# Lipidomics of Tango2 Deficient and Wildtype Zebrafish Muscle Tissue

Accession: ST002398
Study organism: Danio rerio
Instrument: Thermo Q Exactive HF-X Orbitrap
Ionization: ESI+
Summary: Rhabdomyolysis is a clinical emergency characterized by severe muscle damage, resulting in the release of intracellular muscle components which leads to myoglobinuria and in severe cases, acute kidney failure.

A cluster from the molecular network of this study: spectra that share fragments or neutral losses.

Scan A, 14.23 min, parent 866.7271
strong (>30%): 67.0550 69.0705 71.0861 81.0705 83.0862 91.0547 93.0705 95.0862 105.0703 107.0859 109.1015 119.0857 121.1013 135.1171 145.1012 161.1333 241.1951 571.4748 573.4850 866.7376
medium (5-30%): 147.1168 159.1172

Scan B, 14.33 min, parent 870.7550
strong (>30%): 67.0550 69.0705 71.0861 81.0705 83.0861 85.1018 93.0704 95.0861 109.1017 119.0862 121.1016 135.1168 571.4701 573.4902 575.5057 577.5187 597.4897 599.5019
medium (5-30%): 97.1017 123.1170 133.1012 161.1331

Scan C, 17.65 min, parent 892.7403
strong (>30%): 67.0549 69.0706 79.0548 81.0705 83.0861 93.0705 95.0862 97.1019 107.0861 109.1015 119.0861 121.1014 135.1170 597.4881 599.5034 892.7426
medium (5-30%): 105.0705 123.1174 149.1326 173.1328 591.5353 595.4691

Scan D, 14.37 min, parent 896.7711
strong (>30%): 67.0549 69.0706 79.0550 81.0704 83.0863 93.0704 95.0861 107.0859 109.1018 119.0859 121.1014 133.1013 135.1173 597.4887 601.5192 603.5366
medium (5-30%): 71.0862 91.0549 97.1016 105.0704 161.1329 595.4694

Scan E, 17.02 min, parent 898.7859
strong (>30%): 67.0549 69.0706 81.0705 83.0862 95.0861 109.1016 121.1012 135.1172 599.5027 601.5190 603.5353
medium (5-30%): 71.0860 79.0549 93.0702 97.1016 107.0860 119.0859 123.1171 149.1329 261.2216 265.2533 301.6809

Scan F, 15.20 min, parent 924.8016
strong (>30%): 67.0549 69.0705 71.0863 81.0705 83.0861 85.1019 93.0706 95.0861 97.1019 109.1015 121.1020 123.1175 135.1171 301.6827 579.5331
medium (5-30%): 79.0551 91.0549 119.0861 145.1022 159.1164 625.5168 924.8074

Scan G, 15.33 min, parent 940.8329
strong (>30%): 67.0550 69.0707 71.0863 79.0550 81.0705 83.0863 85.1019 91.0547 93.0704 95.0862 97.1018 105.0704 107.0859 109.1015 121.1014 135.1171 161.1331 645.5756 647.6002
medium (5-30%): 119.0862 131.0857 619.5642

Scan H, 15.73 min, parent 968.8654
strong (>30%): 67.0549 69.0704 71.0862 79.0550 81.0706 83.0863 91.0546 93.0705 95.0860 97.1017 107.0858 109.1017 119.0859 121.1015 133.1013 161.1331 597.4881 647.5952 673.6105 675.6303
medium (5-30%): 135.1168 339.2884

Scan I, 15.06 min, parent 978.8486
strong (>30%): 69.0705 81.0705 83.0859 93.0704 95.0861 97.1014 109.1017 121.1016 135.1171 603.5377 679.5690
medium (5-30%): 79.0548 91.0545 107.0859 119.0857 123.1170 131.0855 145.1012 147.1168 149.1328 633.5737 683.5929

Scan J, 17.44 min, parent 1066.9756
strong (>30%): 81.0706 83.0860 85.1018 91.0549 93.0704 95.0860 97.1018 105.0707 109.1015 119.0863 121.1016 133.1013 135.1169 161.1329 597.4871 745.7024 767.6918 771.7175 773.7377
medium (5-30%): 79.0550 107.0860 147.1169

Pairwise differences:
D to G: +44.0619, +C3H8
B to D: +26.0161, +C2H2
D to F: +28.0306, +C2H4
D to E: +2.0149, +H2
D to H: +72.0944, +C5H12
C to D: +4.0308, +H4
D to I: +82.0776, +C6H10
A to D: +30.0439, +C2H6
D to J: +170.2045, +C12H26

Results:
D: [M+NH4]+ of TG 54:6, C57H98O6 (rule-based lipid annotation).
G: Likely formula C60H106O6 ([M+NH4]+, ion C60H110NO6+).
B: triacylglycerol; TG 52:5; C55H96O6; [M+NH4]+.
F: Fragments: 95.0861 C7H11+, 81.0705 C6H9+. Best ion formula, uncertain: C59H106NO6+.
E: Lipid: TG 54:5 (C57H100O6, [M+NH4]+).
H: Likely formula C62H110O6 ([M+NH4]+, ion C62H114NO6+).
C: Peaks explained: 597.4881 C39H65O4+, 95.0862 C7H11+, 81.0705 C6H9+, 67.0549 C5H7+. Likely formula C57H94O6 ([M+NH4]+, ion C57H98NO6+).
I: Composition C63H112NO6+; not identified further.
A: Main product ions: 135.1171 C10H15+, 121.1013 C9H13+, 95.0862 C7H11+, 93.0705 C7H9+, 81.0705 C6H9+, 67.0550 C5H7+. Likely formula C55H92O6 ([M+NH4]+, ion C55H96NO6+). Class: Glycerolipids.
J: Likely formula C69H124O6 ([M+NH4]+, ion C69H128NO6+). Class: Glycerolipids.
